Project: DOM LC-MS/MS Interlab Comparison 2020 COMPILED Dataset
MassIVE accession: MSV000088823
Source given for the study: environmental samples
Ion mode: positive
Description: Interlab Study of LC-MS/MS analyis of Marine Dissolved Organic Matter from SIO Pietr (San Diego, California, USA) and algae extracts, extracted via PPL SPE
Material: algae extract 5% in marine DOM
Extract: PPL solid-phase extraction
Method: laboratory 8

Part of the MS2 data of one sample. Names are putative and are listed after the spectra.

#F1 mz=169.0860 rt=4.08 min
strong (>30%): 81.0705 [C6H9+ (loss of C3H4O3)] 109.0651 [C7H9O+ (loss of C2H4O2)] 123.0806 [C8H11O+ (loss of CH2O2)]
medium (5-30%): 95.0496 [C6H7O+ (loss of C3H6O2)] 111.0444 [C6H7O2+ (loss of C3H6O)] 137.0234 151.0754 [C9H11O2+ (loss of H2O)] 169.0859 [C9H13O3+ (precursor)]
weak (<5%): 79.0549 95.0860 [C7H11+ (loss of C2H2O3)] 112.0760 127.0755 [C7H11O2+ (loss of C2H2O)] 137.0597 141.0910 [C8H13O2+ (loss of CO)]
#F2 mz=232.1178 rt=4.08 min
strong (>30%): 129.0548 [C6H9O3+] 200.0918 [C9H14NO4+ (loss of CH4O)] 215.9331
medium (5-30%): 59.0499 [C3H7O+] 101.0602 [C5H9O2+] 102.0552 [C4H8NO2+] 104.0710 [C4H10NO2+] 114.0915 [C6H12NO+] 127.0756 [C7H11O2+] 140.0705 [C7H10NO2+ (loss of C3H8O3)] 155.0702 [C8H11O3+ (loss of C2H7NO2)] 172.0756 204.1017 215.0916 [C10H15O5+ (loss of NH3)] 232.1174 [C10H18NO5+ (precursor)]
weak (<5%): 69.0341 [C4H5O+] 123.0804 126.0549 137.0595 146.1175 172.0967 [C8H14NO3+ (loss of C2H4O2)] 173.0807 [C8H13O4+ (loss of C2H5NO)] 186.0910 190.0859 200.0698 204.0654 214.0494 215.9437
#F3 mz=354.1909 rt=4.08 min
strong (>30%): 294.1699 [C16H24NO4+ (loss of C2H4O2)] 354.1909 [C18H28NO6+ (precursor)]
medium (5-30%): 80.0501 [C5H6N+] 88.0398 [C3H6NO2+] 95.0860 [C7H11+] 175.1118 [C12H15O+] 202.1227 [C13H16NO+] 203.1067 [C13H15O2+] 234.1488 [C14H20NO2+] 262.1438 [C15H20NO3+ (loss of C3H8O3)] 322.1648 [C17H24NO5+ (loss of CH4O)]
weak (<5%): 102.0554 [C4H8NO2+] 119.0859 [C9H11+] 133.1012 140.0707 [C7H10NO2+] 155.1067 [C9H15O2+] 157.1010 [C12H13+] 161.0961 [C11H13O+] 166.0863 [C9H12NO2+] 174.1279 177.0909 [C11H13O2+] 205.1223 [C13H17O2+] 206.1177 [C12H16NO2+] 207.1380 [C13H19O2+] 217.0803 230.1174 235.1329 [C14H19O3+] 245.1172 [C15H17O3+]
#F4 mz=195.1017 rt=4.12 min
strong (>30%): 135.0806 [C9H11O+ (loss of C2H4O2)] 149.0962 [C10H13O+ (loss of CH2O2)] 177.0912 [C11H13O2+ (loss of H2O)] 195.1019 [C11H15O3+ (precursor)]
medium (5-30%): 89.0603 91.0548 [C7H7+] 93.0704 [C7H9+] 95.0497 [C6H7O+] 105.0703 [C8H9+ (loss of C3H6O3)] 107.0495 [C7H7O+ (loss of C4H8O2)] 107.0859 [C8H11+ (loss of C3H4O3)] 109.0651 [C7H9O+ (loss of C4H6O2)] 109.9591 111.0445 [C6H7O2+ (loss of C5H8O)] 121.0651 [C8H9O+ (loss of C3H6O2)] 121.1015 [C9H13+ (loss of C2H2O3)] 131.0856 [C10H11+ (loss of CH2O2 + H2O)] 135.0441 [C8H7O2+ (loss of C3H8O)] 135.1168 137.0598 [C8H9O2+ (loss of C3H6O)] 138.0663 149.0599 [C9H9O2+ (loss of C2H6O)] 153.0547 [C8H9O3+ (loss of C3H6)] 153.0911 [C9H13O2+ (loss of C2H2O)] 163.0754 [C10H11O2+ (loss of CH4O)] 167.0704 [C9H11O3+ (loss of C2H4)] 167.1067 [C10H15O2+ (loss of CO)] 177.1021
#F5 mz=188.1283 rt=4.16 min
strong (>30%): 111.0808 [C7H11O+ (loss of C2H7NO2)] 125.0963 [C8H13O+ (loss of CH5NO2)] 153.0910 [C9H13O2+ (loss of H2O + NH3)] 171.1016 [C9H15O3+ (loss of NH3)]
medium (5-30%): 69.0706 [C5H9+] 83.0498 [C5H7O+] 83.0862 [C6H11+] 84.0450 93.0704 [C7H9+ (loss of C2H9NO3)] 107.0859 [C8H11+ (loss of CH7NO3)] 111.0445 [C6H7O2+ (loss of C3H11NO)] 114.0917 126.0552 128.0708 135.0806 [C9H11O+ (loss of 2 H2O + NH3)] 156.1022 [C8H14NO2+ (loss of CH4O)] 160.0757 170.0813 170.1175 [C9H16NO2+ (loss of H2O)]
weak (<5%): 55.0550 [C4H7+] 57.0707 [C4H9+] 60.0452 85.0290 86.0605 110.0603 129.0910 146.0815 152.0708
#F6 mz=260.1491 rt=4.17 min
strong (>30%): 179.1066 [C11H15O2+ (loss of CH7NO3)] 207.1018 [C12H15O3+ (loss of 2 H2O + NH3)] 225.1121 [C12H17O4+ (loss of H2O + NH3)] 243.1231 [C12H19O5+ (loss of NH3)]
medium (5-30%): 83.0497 [C5H7O+] 99.0446 [C5H7O2+] 107.0858 [C8H11+] 111.0446 [C6H7O2+] 119.0859 [C9H11+] 143.0857 [C11H11+] 147.0808 [C10H11O+] 161.0964 [C11H13O+ (loss of CH9NO4)] 163.1115 [C11H15O+ (loss of CH7NO4)] 165.0912 [C10H13O2+ (loss of C2H9NO3)] 183.1018 [C10H15O3+ (loss of C2H7NO2)] 189.0913 [C12H13O2+ (loss of H9NO3)] 197.0451 200.0707 200.0917 [C9H14NO4+ (loss of C3H8O)] 200.1069 214.0957 214.1068 228.0650 232.0970 232.1325 242.0815 242.1172 246.0160
#F7 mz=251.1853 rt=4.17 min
strong (>30%): 59.0499 [C3H7O+]
medium (5-30%): 57.0343 [C3H5O+] 117.0913 [C6H13O2+] 175.1329 [C9H19O3+ (loss of C3H8O2)] 217.1987 219.0761 251.1859 [C12H27O5+ (precursor)]
#F8 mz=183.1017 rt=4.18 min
strong (>30%): 95.0860 [C7H11+ (loss of C3H4O3)] 113.9640 123.0807 [C8H11O+ (loss of C2H4O2)] 141.0910 [C8H13O2+ (loss of C2H2O)] 165.0911 [C10H13O2+ (loss of H2O)] 183.1016 [C10H15O3+ (precursor)]
medium (5-30%): 81.0705 [C6H9+] 93.0704 [C7H9+ (loss of C3H6O3)] 95.0497 [C6H7O+ (loss of C4H8O2)] 99.0445 [C5H7O2+ (loss of C5H8O)] 105.0703 [C8H9+ (loss of C2H6O3)] 109.0651 [C7H9O+ (loss of C3H6O2)] 109.1016 [C8H13+ (loss of C2H2O3)] 118.9676 119.0858 [C9H11+ (loss of CH2O2 + H2O)] 121.1014 [C9H13+ (loss of CH2O3)] 123.0443 [C7H7O2+ (loss of C3H8O)] 125.0600 [C7H9O2+ (loss of C3H6O)] 131.9744 137.0598 [C8H9O2+ (loss of C2H6O)] 137.0962 [C9H13O+ (loss of CH2O2)] 141.9587 147.0805 [C10H11O+ (loss of 2 H2O)] 151.0754 [C9H11O2+ (loss of CH4O)] 154.9902 155.1067 [C9H15O2+ (loss of CO)] 159.9692
weak (<5%): 141.9834
#F9 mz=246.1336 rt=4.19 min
strong (>30%): 151.0754 [C9H11O2+ (loss of C2H9NO3)] 169.0859 [C9H13O3+ (loss of C2H7NO2)] 197.0809 [C10H13O4+ (loss of CH7NO)] 215.0914 [C10H15O5+ (loss of CH5N)]
medium (5-30%): 123.0806 [C8H11O+] 137.0598 [C8H9O2+] 179.0703 [C10H11O3+ (loss of CH9NO2)] 218.2397 229.1071 [C11H17O5+ (loss of NH3)]
weak (<5%): 79.0549
#F10 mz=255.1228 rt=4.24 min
strong (>30%): 141.0005 149.0962 [C10H13O+] 158.0271 177.0911 [C11H13O2+ (loss of C2H6O3)] 191.1066 [C12H15O2+ (loss of CH2O2 + H2O)] 195.1018 [C11H15O3+ (loss of C2H4O2)] 201.0911 [C13H13O2+ (loss of 3 H2O)] 209.1172 [C12H17O3+ (loss of CH2O2)] 214.0900 219.1016 [C13H15O3+ (loss of 2 H2O)] 237.1121 [C13H17O4+ (loss of H2O)] 255.1226 [C13H19O5+ (precursor)]
medium (5-30%): 95.0497 [C6H7O+] 107.0858 [C8H11+] 109.0651 [C7H9O+] 111.0444 [C6H7O2+] 123.0807 [C8H11O+] 135.0805 [C9H11O+] 139.1118 [C9H15O+] 151.0755 [C9H11O2+] 159.0806 [C11H11O+ (loss of C2H8O4)] 163.0753 [C10H11O2+ (loss of C3H8O3)] 167.1067 [C10H15O2+ (loss of C3H4O3)] 173.0963 [C12H13O+ (loss of CH6O4)] 181.0860 [C10H13O3+ (loss of C3H6O2)] 195.0655 [C10H11O4+ (loss of C3H8O)] 209.0807 [C11H13O4+ (loss of C2H6O)] 223.0967 [C12H15O4+ (loss of CH4O)]
#F11 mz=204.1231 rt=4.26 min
strong (>30%): 72.0814 [C4H10N+] 126.0552 [C6H8NO2+ (loss of C3H10O2)] 137.0598 [C8H9O2+ (loss of CH9NO2)] 138.0549 [C7H8NO2+ (loss of C2H10O2)] 141.0910 [C8H13O2+ (loss of CH5NO2)] 144.0656 [C6H10NO3+ (loss of C3H8O)] 144.1019 [C7H14NO2+ (loss of C2H4O2)] 169.0862 [C9H13O3+ (loss of H2O + NH3)] 187.0965 [C9H15O4+ (loss of NH3)]
medium (5-30%): 84.0450 [C4H6NO+] 98.0605 [C5H8NO+] 109.0652 [C7H9O+ (loss of C2H9NO3)] 127.0756 [C7H11O2+ (loss of C2H7NO2)] 132.1021 [C6H14NO2+ (loss of C3H4O2)] 148.0756 158.1175 [C8H16NO2+ (loss of CH2O2)] 162.0550 162.0913 163.0755 168.0654 172.0971 [C8H14NO3+ (loss of CH4O)] 176.0709 176.1070 176.1150 186.0553 186.0667 186.0763 204.1228 [C9H18NO4+ (precursor)]
#F12 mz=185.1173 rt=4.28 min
strong (>30%): 95.0496 [C6H7O+ (loss of C4H10O2)] 109.0652 [C7H9O+ (loss of C3H8O2)]
medium (5-30%): 79.0549 [C6H7+] 97.0289 [C5H5O2+ (loss of C5H12O)] 97.0652 [C6H9O+ (loss of C4H8O2)] 107.0495 [C7H7O+ (loss of C3H10O2)] 111.0444 [C6H7O2+ (loss of C4H10O)] 125.0599 [C7H9O2+ (loss of C3H8O)] 135.0442 153.0547 167.0704 167.1067 [C10H15O2+ (loss of H2O)] 171.0651 185.1172 [C10H17O3+ (precursor)]
weak (<5%): 84.9603 99.0445 111.0809 117.9800 125.0963 [C8H13O+ (loss of C2H4O2)] 139.0754 [C8H11O2+ (loss of C2H6O)] 153.0910 [C9H13O2+ (loss of CH4O)]
#F13 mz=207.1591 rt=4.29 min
strong (>30%): 73.0654 [C4H9O+]
medium (5-30%): 59.0499 [C3H7O+] 131.1068 [C7H15O2+ (loss of C3H8O2)]
weak (<5%): 57.0343 [C3H5O+]
#F14 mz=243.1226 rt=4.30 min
strong (>30%): 169.0859 [C9H13O3+ (loss of C3H6O2)] 179.1066 [C11H15O2+ (loss of CH2O2 + H2O)] 183.1017 [C10H15O3+ (loss of C2H4O2)]
medium (5-30%): 95.0861 [C7H11+] 99.0445 [C5H7O2+] 109.0651 [C7H9O+] 119.0857 [C9H11+] 123.0806 [C8H11O+] 137.0597 [C8H9O2+] 137.0962 [C9H13O+] 147.0804 [C10H11O+ (loss of C2H8O4)] 151.0755 [C9H11O2+ (loss of C3H8O3)] 161.0960 [C11H13O+ (loss of CH6O4)] 165.0549 [C9H9O3+ (loss of C3H10O2)] 165.0912 [C10H13O2+ (loss of C2H6O3)] 183.0654 [C9H11O4+ (loss of C3H8O)] 193.0861 [C11H13O3+ (loss of CH6O2)] 197.0960 197.1174 [C11H17O3+ (loss of CH2O2)] 197.1326 207.1015 [C12H15O3+ (loss of 2 H2O)] 211.0600 211.0965 [C11H15O4+ (loss of CH4O)] 215.1069 220.9149 225.0757 225.1120 [C12H17O4+ (loss of H2O)] 243.1223 [C12H19O5+ (precursor)]
#F15 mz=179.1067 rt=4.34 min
strong (>30%): 179.1066 [C11H15O2+ (precursor)]
medium (5-30%): 93.0703 [C7H9+ (loss of C4H6O2)] 105.0702 [C8H9+ (loss of C3H6O2)] 107.0859 [C8H11+ (loss of C3H4O2)] 119.0857 [C9H11+ (loss of C2H4O2)] 128.9509 133.1012 [C10H13+ (loss of CH2O2)] 137.0961 [C9H13O+ (loss of C2H2O)] 146.9612 151.0753 [C9H11O2+ (loss of C2H4)] 161.0961 [C11H13O+ (loss of H2O)] 169.9773
weak (<5%): 55.9352 81.0705 [C6H9+ (loss of C5H6O2)] 88.9689 91.0547 [C7H7+ (loss of C4H8O2)] 95.0495 [C6H7O+ (loss of C5H8O)] 95.0859 [C7H11+ (loss of C4H4O2)] 109.0651 [C7H9O+ (loss of C4H6O)] 109.1015 [C8H13+ (loss of C3H2O2)] 119.0494 [C8H7O+ (loss of C3H8O)] 121.0650 [C8H9O+ (loss of C3H6O)] 123.0806 [C8H11O+ (loss of C3H4O)] 133.0649 [C9H9O+ (loss of C2H6O)] 135.1167 [C10H15+ (loss of CO2)] 137.0597 [C8H9O2+ (loss of C3H6)] 151.1117 [C10H15O+ (loss of CO)] 161.0595
#F16 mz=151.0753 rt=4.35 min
strong (>30%): 81.0341 [C5H5O+ (loss of C4H6O)] 151.0753 [C9H11O2+ (precursor)]
medium (5-30%): 95.0860 [C7H11+ (loss of C2O2)] 105.0703 [C8H9+ (loss of CH2O2)] 109.0651 [C7H9O+ (loss of C2H2O)] 123.0806 [C8H11O+ (loss of CO)] 133.0649 [C9H9O+ (loss of H2O)]
weak (<5%): 67.0549 79.0548 [C6H7+ (loss of C3H4O2)] 81.0704 [C6H9+ (loss of C3H2O2)] 91.0548 95.0496 [C6H7O+ (loss of C3H4O)] 107.0859 [C8H11+ (loss of CO2)] 109.0845 128.0194 141.0910
#F17 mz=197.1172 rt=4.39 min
strong (>30%): 135.1169 [C10H15+ (loss of CH2O3)] 179.1066 [C11H15O2+ (loss of H2O)] 197.1172 [C11H17O3+ (precursor)]
medium (5-30%): 93.0704 [C7H9+] 95.0496 [C6H7O+] 107.0859 [C8H11+ (loss of C3H6O3)] 109.0651 [C7H9O+ (loss of C4H8O2)] 109.1015 [C8H13+ (loss of C3H4O3)] 119.0858 [C9H11+ (loss of C2H6O3)] 123.0806 [C8H11O+ (loss of C3H6O2)] 133.1013 [C10H13+ (loss of CH2O2 + H2O)] 137.0597 [C8H9O2+ (loss of C3H8O)] 137.0962 [C9H13O+ (loss of C2H4O2)] 141.0375 151.0754 [C9H11O2+ (loss of C2H6O)] 151.1117 [C10H15O+ (loss of CH2O2)] 161.0961 [C11H13O+ (loss of 2 H2O)] 179.0704 183.0483
weak (<5%): 81.0705 [C6H9+] 95.0860 [C7H11+] 105.0703 [C8H9+ (loss of C3H8O3)] 121.0650 [C8H9O+ (loss of C3H8O2)] 123.0443 [C7H7O2+ (loss of C4H10O)] 140.0341 155.0703 165.0546 169.0859
#F18 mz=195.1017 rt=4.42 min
strong (>30%): 149.0962 [C10H13O+ (loss of CH2O2)] 177.0911 [C11H13O2+ (loss of H2O)] 195.1017 [C11H15O3+ (precursor)]
medium (5-30%): 85.0290 [C4H5O2+] 93.0704 [C7H9+] 95.0497 [C6H7O+] 107.0859 [C8H11+ (loss of C3H4O3)] 121.1015 [C9H13+ (loss of C2H2O3)] 131.0857 [C10H11+ (loss of CH2O2 + H2O)] 135.0806 [C9H11O+ (loss of C2H4O2)] 138.0662 153.0911 [C9H13O2+ (loss of C2H2O)] 159.0805 [C11H11O+ (loss of 2 H2O)]
weak (<5%): 79.0548 [C6H7+] 89.0602 105.0703 [C8H9+ (loss of C3H6O3)] 107.0494 [C7H7O+ (loss of C4H8O2)] 109.0651 [C7H9O+ (loss of C4H6O2)] 109.9591 111.0444 [C6H7O2+ (loss of C5H8O)] 117.0702 [C9H9+ (loss of C2H6O3)] 121.0650 [C8H9O+ (loss of C3H6O2)] 125.0963 [C8H13O+ (loss of C3H2O2)] 135.0441 [C8H7O2+ (loss of C3H8O)] 157.0496 163.0754 [C10H11O2+ (loss of CH4O)] 167.0703 [C9H11O3+ (loss of C2H4)] 167.1067 [C10H15O2+ (loss of CO)]
#F19 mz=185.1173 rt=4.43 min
strong (>30%): 107.0859 [C8H11+ (loss of C2H6O3)] 111.0444 [C6H7O2+ (loss of C4H10O)] 149.0962 [C10H13O+ (loss of 2 H2O)] 167.1067 [C10H15O2+ (loss of H2O)]
medium (5-30%): 79.0549 [C6H7+] 81.0705 [C6H9+] 85.0290 [C4H5O2+] 93.0704 [C7H9+ (loss of C3H8O3)] 95.0860 [C7H11+ (loss of C3H6O3)] 97.0653 [C6H9O+ (loss of C4H8O2)] 101.0602 [C5H9O2+ (loss of C5H8O)] 109.0652 [C7H9O+ (loss of C3H8O2)] 117.9800 121.1014 [C9H13+ (loss of CH2O2 + H2O)] 125.0599 [C7H9O2+ (loss of C3H8O)] 125.0963 [C8H13O+ (loss of C2H4O2)] 127.0392 [C6H7O3+ (loss of C4H10)] 139.0755 [C8H11O2+ (loss of C2H6O)] 139.1118 [C9H15O+ (loss of CH2O2)] 153.0547 167.0704 171.0652 185.1172 [C10H17O3+ (precursor)]
weak (<5%): 84.9603 95.0497 [C6H7O+ (loss of C4H10O2)] 99.0445 [C5H7O2+ (loss of C5H10O)] 130.0465 153.0911 [C9H13O2+ (loss of CH4O)]
#F20 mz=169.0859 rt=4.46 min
strong (>30%): 109.0651 [C7H9O+ (loss of C2H4O2)] 127.0755 [C7H11O2+ (loss of C2H2O)] 151.0754 [C9H11O2+ (loss of H2O)] 169.0859 [C9H13O3+ (precursor)]
medium (5-30%): 81.0705 [C6H9+ (loss of C3H4O3)] 85.0654 [C5H9O+ (loss of C4H4O2)] 99.0445 [C5H7O2+ (loss of C4H6O)] 123.0806 [C8H11O+ (loss of CH2O2)] 137.0597 [C8H9O2+ (loss of CH4O)] 141.0910 [C8H13O2+ (loss of CO)]
weak (<5%): 71.0498 95.0496
#F21 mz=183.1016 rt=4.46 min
strong (>30%): 109.0651 [C7H9O+ (loss of C3H6O2)] 123.0806 [C8H11O+ (loss of C2H4O2)] 151.0753 [C9H11O2+ (loss of CH4O)]
medium (5-30%): 81.0705 [C6H9+] 95.0496 [C6H7O+ (loss of C4H8O2)] 95.0860 [C7H11+ (loss of C3H4O3)] 105.0702 113.9639 133.0649 [C9H9O+ (loss of CH6O2)] 137.0961 [C9H13O+ (loss of CH2O2)] 165.0910 [C10H13O2+ (loss of H2O)] 183.1016 [C10H15O3+ (precursor)]
weak (<5%): 79.0548 [C6H7+] 131.9743
#F22 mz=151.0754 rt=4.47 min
strong (>30%): 95.0496 [C6H7O+ (loss of C3H4O)] 109.0651 [C7H9O+ (loss of C2H2O)] 123.0806 [C8H11O+ (loss of CO)] 151.0754 [C9H11O2+ (precursor)]
medium (5-30%): 79.0548 [C6H7+ (loss of C3H4O2)] 81.0705 [C6H9+ (loss of C3H2O2)] 95.0860 [C7H11+ (loss of C2O2)] 105.0703 [C8H9+ (loss of CH2O2)] 133.0649 [C9H9O+ (loss of H2O)]
weak (<5%): 55.0186 [C3H3O+ (loss of C6H8O)] 67.0549 [C5H7+ (loss of C4H4O2)] 81.0341 91.0548 [C7H7+ (loss of C2H4O2)] 93.0704 [C7H9+ (loss of C2H2O2)] 107.0859 [C8H11+ (loss of CO2)] 109.1015 128.0194

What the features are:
F1 (169.0860): C9H13O3+; most likely C9H12O3 as [M+H]+. No structure assigned.
Candidates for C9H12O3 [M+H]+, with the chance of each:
  3-methyl-2-(3-oxobutyl)-2H-furan-5-one, CC(=O)CCC1OC(=O)C=C1C 40%
  3,5-dimethyl-5-(2-oxopropyl)furan-2-one, CC(=O)CC1(C)C=C(C)C(=O)O1 10%
  CC(=O)CCC1=C(C)COC1=O (in silico) 5%
  none of these 45%
F2 (232.1178): C10H18NO5+; most likely C10H17NO5 as [M+H]+. No structure assigned.
F3 (354.1909): C18H28NO6+; most likely C18H27NO6 as [M+H]+. No structure assigned.
Candidates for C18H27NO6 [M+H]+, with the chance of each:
  COC(=O)CC1C(C(C)=CC=CC(C)C(=O)OC)CNC1C(=O)OC (in silico) 14%
  none of these 86%
F4 (195.1017): Composition C11H15O3+; not identified further.
F5 (188.1283): Composition C9H18NO3+; not identified further. Likely class: Lactones.
F6 (260.1491): Composition C12H22NO5+; not identified further.
F7 (251.1853): C12H27O5+; most likely C12H26O5 as [M+H]+. No structure assigned.
Candidates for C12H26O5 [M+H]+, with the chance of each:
  Tetrapropylene glycol, CC(O)COC(C)COC(C)COC(C)CO 23%
  CC(O)COCC(C)OC(C)COCC(C)O 11%
  none of these 66%
F8 (183.1017): Composition C10H15O3+; not identified further.
F9 (246.1336): C11H20NO5+; most likely C11H16O5 as [M+NH4]+. No structure assigned.
F10 (255.1228): C13H19O5+; most likely C13H18O5 as [M+H]+. No structure assigned.
F11 (204.1231): Composition C9H18NO4+; not identified further.
F12 (185.1173): C10H17O3+; most likely C10H16O3 as [M+H]+. No structure assigned.
F13 (207.1591): C10H23O4+; most likely C10H22O4 as [M+H]+. No structure assigned. Likely class: Organooxygen compounds.
Candidates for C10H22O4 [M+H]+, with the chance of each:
  COCC(C)OCC(C)OCC(C)O 44%
  2-[2-(2-methoxypropoxy)propoxy]propan-1-ol, COC(C)COC(C)COC(C)CO 4%
  none of these 52%
F14 (243.1226): C12H19O5+; most likely C12H18O5 as [M+H]+. No structure assigned.
F15 (179.1067): Composition C11H15O2+; not identified further.
F16 (151.0753): Composition C9H11O2+; not identified further.
F17 (197.1172): C11H16O3, seen as [M+H]+. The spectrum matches Loliolide, CC1(C)CC(O)CC2(C)OC(=O)C=C12 (MSI level 2).
F18 (195.1017): Composition C11H15O3+; not identified further.
F19 (185.1173): C10H17O3+; most likely C10H16O3 as [M+H]+. No structure assigned.
F20 (169.0859): Composition C9H13O3+; not identified further.
F21 (183.1016): Level 3: related to the [M+H]+ ion of 2,6-Dihydroxy-4-Methoxytoluene, COc1cc(O)c(C)c(O)c1, with +C2H4 (+28.0313 Da). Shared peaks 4, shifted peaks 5. Likely C10H14O3, observed as [M+H]+. The link is tentative.
F22 (151.0754): Composition C9H11O2+; not identified further.
